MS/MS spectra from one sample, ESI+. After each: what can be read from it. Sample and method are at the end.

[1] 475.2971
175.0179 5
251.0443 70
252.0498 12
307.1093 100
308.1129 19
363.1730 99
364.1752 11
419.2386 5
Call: Likely formula C28H43O4P ([M+H]+, ion C28H44O4P+). Likely class: Organic phosphoric acids and derivatives. RT = 8.3 min.
Fragment ions: m/z 363.1730 C20H28O4P+; m/z 307.1093 C16H20O4P+
Chance of each structure for C28H43O4P [M+H]+: bis(2,4-ditert-butylphenyl) hydrogen phosphate, CC(C)(C)c1ccc(OP(=O)(O)Oc2ccc(C(C)(C)C)cc2C(C)(C)C)c(C(C)(C)C)c1, p=30%; bis(2,6-ditert-butylphenyl) hydrogen phosphate, CC(C)(C)c1cccc(C(C)(C)C)c1OP(=O)(O)Oc1c(C(C)(C)C)cccc1C(C)(C)C, p=7%; CC(C)(C)CC(C)(C)c1ccc(OP(=O)(O)Oc2ccc(C(C)(C)CC(C)(C)C)cc2)cc1, p=4%; bis(3,5-ditert-butylphenyl) hydrogen phosphate, CC(C)(C)c1cc(OP(=O)(O)Oc2cc(C(C)(C)C)cc(C(C)(C)C)c2)cc(C(C)(C)C)c1, p=3%; other, p=56%

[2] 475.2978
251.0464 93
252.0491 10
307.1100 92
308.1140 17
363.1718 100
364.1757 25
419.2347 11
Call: Likely formula C28H43O4P ([M+H]+, ion C28H44O4P+). Likely class: Organic phosphoric acids and derivatives. RT = 8.3 min.
Fragment ions: m/z 419.2347 C24H36O4P+ (C4H8 lost); m/z 363.1718 C20H28O4P+; m/z 307.1100 C16H20O4P+; m/z 251.0464 C12H12O4P+
Chance of each structure for C28H43O4P [M+H]+: bis(2,4-ditert-butylphenyl) hydrogen phosphate, CC(C)(C)c1ccc(OP(=O)(O)Oc2ccc(C(C)(C)C)cc2C(C)(C)C)c(C(C)(C)C)c1, p=30%; bis(2,6-ditert-butylphenyl) hydrogen phosphate, CC(C)(C)c1cccc(C(C)(C)C)c1OP(=O)(O)Oc1c(C(C)(C)C)cccc1C(C)(C)C, p=7%; CC(C)(C)CC(C)(C)c1ccc(OP(=O)(O)Oc2ccc(C(C)(C)CC(C)(C)C)cc2)cc1, p=4%; bis(3,5-ditert-butylphenyl) hydrogen phosphate, CC(C)(C)c1cc(OP(=O)(O)Oc2cc(C(C)(C)C)cc(C(C)(C)C)c2)cc(C(C)(C)C)c1, p=3%; other, p=56%

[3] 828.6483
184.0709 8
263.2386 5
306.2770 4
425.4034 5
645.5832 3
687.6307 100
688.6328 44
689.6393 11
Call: The ion is C47H91NO8P+. Likely class: Glycerophospholipids. RT = 9.1 min.
Fragment ions: m/z 687.6307 C45H83O4+

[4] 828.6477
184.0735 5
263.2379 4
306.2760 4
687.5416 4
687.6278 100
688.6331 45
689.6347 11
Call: The ion is C47H91NO8P+. Likely class: Glycerophospholipids. RT = 9.6 min.
Fragment ions: m/z 687.6278 C45H83O4+; m/z 184.0735 C5H15NO4P+

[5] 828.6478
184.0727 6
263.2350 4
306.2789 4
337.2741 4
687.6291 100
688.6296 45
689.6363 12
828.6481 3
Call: The ion is C47H91NO8P+. Likely class: Glycerophospholipids. RT = 9.6 min.
Fragment ions: m/z 828.6481 C47H91NO8P+ (precursor); m/z 687.6291 C45H83O4+; m/z 306.2789 C20H36NO+; m/z 184.0727 C5H15NO4P+

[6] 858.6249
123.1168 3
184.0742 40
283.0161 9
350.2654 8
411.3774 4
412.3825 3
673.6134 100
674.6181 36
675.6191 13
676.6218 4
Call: Lipid: PS 41:2 (C47H88NO10P, [M+H]+). RT = 9.7 min.
Fragment ions: m/z 673.6134 C44H81O4+; m/z 283.0161 C15H8O4P+

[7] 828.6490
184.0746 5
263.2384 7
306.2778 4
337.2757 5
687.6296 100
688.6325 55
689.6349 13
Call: The ion is C47H91NO8P+. Likely class: Glycerophospholipids. RT = 10.1 min.
Fragment ions: m/z 687.6296 C45H83O4+; m/z 263.2384 C18H31O+

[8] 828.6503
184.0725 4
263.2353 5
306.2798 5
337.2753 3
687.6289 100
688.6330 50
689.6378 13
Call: Fragments are those of a phosphatidylethanolamine. Mass fits PE 42:2, C47H90NO8P, as [M+H]+. RT = 10.1 min.
Fragment ions: m/z 687.6289 C45H83O4+; m/z 306.2798 C20H36NO+

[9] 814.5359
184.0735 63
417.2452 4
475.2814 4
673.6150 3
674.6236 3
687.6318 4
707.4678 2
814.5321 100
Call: The ion is C45H78NNaO8P+. Likely class: Glycerophospholipids. This ion alone may not settle the call. RT = 10.6 min

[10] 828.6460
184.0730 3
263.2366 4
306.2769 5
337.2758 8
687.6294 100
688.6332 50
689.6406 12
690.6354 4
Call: Level 3: PE 42:2 | C47H90NO8P | [M+H]+. RT = 10.7 min.
Fragment ions: m/z 687.6294 C45H83O4+; m/z 263.2366 C18H31O+

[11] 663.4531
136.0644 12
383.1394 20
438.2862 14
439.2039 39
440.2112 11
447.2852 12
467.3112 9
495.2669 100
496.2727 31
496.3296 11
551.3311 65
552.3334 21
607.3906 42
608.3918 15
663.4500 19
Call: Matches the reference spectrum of Tris(2,4-di-tert-butylphenyl)phosphate. Formula C42H63O4P, ion [M+H]+, structure CC(C)(C)c1ccc(OP(=O)(Oc2ccc(C(C)(C)C)cc2C(C)(C)C)Oc2ccc(C(C)(C)C)cc2C(C)(C)C)c(C(C)(C)C)c1. Belongs to Organic acids and derivatives > Organic phosphoric acids and derivatives. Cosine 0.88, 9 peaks. RT = 11.9 min.
Fragment ions: m/z 663.4500 C42H64O4P+ (precursor); m/z 607.3906 C38H56O4P+ (C4H8 lost); m/z 551.3311 C34H48O4P+; m/z 495.2669 C30H40O4P+; m/z 440.2112 C26H33O4P+•; m/z 439.2039 C26H32O4P+; m/z 383.1394 C22H24O4P+

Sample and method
Acquired on: maXis
Study design: Global FoodOmics survey of grain, nut, seed and legume foods, each extracted with ethanol and profiled by untargeted LC-MS/MS. The runs compare food types; no intervention is applied.
This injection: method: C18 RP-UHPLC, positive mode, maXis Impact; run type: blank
Project: GFOP - Food - Plate11 grain nut
